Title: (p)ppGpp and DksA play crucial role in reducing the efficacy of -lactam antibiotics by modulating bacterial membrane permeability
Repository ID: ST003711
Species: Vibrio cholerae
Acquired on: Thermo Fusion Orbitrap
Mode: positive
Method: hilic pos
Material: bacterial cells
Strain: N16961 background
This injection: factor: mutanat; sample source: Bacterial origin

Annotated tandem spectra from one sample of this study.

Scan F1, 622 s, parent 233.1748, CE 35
peaks = {57.0339: (100, "C3H5O+"), 59.0494: (27, "C3H7O+"), 60.8868: 7, 81.0700: (8, "C6H9+"), 82.9101: 8, 92.9212: 8, 178.9910: 8, 207.7881: 8}
Annotation: The ion is C12H25O4+.
Chance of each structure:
  C=CCOCC(C)OCC(C)OCC(C)O as [M+H]+ (0.05)
  Tetrapropylene glycol, CC(O)COC(C)COC(C)COC(C)CO as [M+H-H2O]+ (0.05)
  something else (0.90)

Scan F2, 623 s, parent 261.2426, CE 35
peaks = {57.0702: (22, "C4H9+"), 59.0495: (100, "C3H7O+"), 64.0640: 3, 71.0860: (34, "C5H11+"), 85.1017: (30, "C6H13+"), 85.9311: 3, 103.0759: (43, "C5H11O2+"), 112.8963: 16, 113.1170: 3, 121.0860: 4, 160.9018: 6, 259.0749: 4}
Annotation: Ion C15H33O3+, likely [M+H]+ of C15H32O3; structure open. Likely class: Organooxygen compounds.
Chance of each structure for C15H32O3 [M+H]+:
  1-[2-(2-methoxyethoxy)ethoxy]decane, CCCCCCCCCCOCCOCCOC (0.45)
  something else (0.55)

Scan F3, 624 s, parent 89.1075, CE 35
peaks = {72.0812: (100, "C4H10N+ loss of NH3")}
Annotation: Ion C4H13N2+, likely [M+H]+ of C4H12N2; structure open.
Chance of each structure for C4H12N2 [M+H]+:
  Putrescine, NCCCCN (0.08)
  1,1-Dimethylethylenediamine, CN(C)CCN (0.05)
  3-aminopropyl(methanidyl)azanium, [CH2-][NH2+]CCCN (0.05)
  N-Ethylethylenediamine, CCNCCN (0.05)
  2-N'-methylpropane-2,2-diamine, CNC(C)(C)N (in silico) (0.03)
  something else (0.74)

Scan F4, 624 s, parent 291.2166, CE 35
peaks = {57.0338: (81, "C3H5O+"), 59.0494: (100, "C3H7O+"), 66.8959: 47, 161.0050: 55}
Annotation: The ion is C15H31O5+.
Chance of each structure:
  2-[2-[2-(2-prop-2-enoxypropoxy)propoxy]propoxy]propan-1-ol, C=CCOC(C)COC(C)COC(C)COC(C)CO as [M+H]+ (0.07)
  PPG (5), CC(O)COC(C)COC(C)COC(C)COC(C)CO as [M+H-H2O]+ (0.03)
  something else (0.90)

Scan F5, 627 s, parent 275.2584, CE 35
peaks = {57.0703: (33, "C4H9+"), 59.0496: (100, "C3H7O+"), 69.0702: (4, "C5H9+"), 71.0860: (61, "C5H11+"), 83.0859: 2, 85.1017: (50, "C6H13+"), 97.1014: 2, 117.0915: (9, "C6H13O2+")}
Annotation: Ion C16H35O3+, likely [M+H]+ of C16H34O3; structure open.
Chance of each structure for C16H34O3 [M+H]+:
  1-(1-decoxypropan-2-yloxy)propan-2-ol, CCCCCCCCCCOCC(C)OCC(C)O (0.11)
  CC(C)CCCC(C)CCOCC(C)OCC(C)O (in silico) (0.08)
  something else (0.81)

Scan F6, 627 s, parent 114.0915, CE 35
peaks = {55.0181: (1, "C3H3O+ loss of C3H9N"), 55.0545: (5, "C4H7+ loss of C2H5NO"), 67.0546: (3, "C5H7+ loss of CH5NO"), 68.0496: (1, "C4H6N+ loss of C2H6O"), 69.0703: (13, "C5H9+ loss of CH3NO"), 71.0858: (2, "C5H11+ loss of HNCO"), 72.0810: (2, "C4H10N+ loss of C2H2O"), 79.0547: (14, "C6H7+ loss of H2O + NH3"), 86.0967: (1, "C5H12N+ loss of CO"), 96.0813: (9, "C6H10N+ loss of H2O"), 97.0652: (2, "C6H9O+ loss of NH3"), 114.0919: (100, "precursor")}
Annotation: The ion is C6H12NO+. Possibly formed in the source.

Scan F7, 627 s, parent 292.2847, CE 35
peaks = {57.0337: 3, 57.0703: (44, "C4H9+"), 59.0495: (100, "C3H7O+"), 69.0702: 3, 71.0860: (50, "C5H11+"), 83.0860: 2, 85.1017: (46, "C6H13+"), 99.1171: 4, 117.0916: (14, "C6H13O2+"), 135.1022: (10, "C6H15O3+"), 176.8757: 3}
Annotation: Ion C16H38NO3+, likely [M+NH4]+ of C16H34O3; structure open.

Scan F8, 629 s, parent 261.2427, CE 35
peaks = {52.9148: 4, 57.0702: (31, "C4H9+"), 59.0495: (100, "C3H7O+"), 71.0860: (51, "C5H11+"), 85.1016: (36, "C6H13+"), 103.0758: (46, "C5H11O2+"), 112.8963: 18, 121.0865: (6, "C5H13O3+"), 176.8761: 5, 178.1995: 4}
Annotation: Ion C15H33O3+, likely [M+H]+ of C15H32O3; structure open. Likely class: Organooxygen compounds.
Chance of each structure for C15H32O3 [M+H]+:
  1-[2-(2-methoxyethoxy)ethoxy]decane, CCCCCCCCCCOCCOCCOC (0.45)
  something else (0.55)
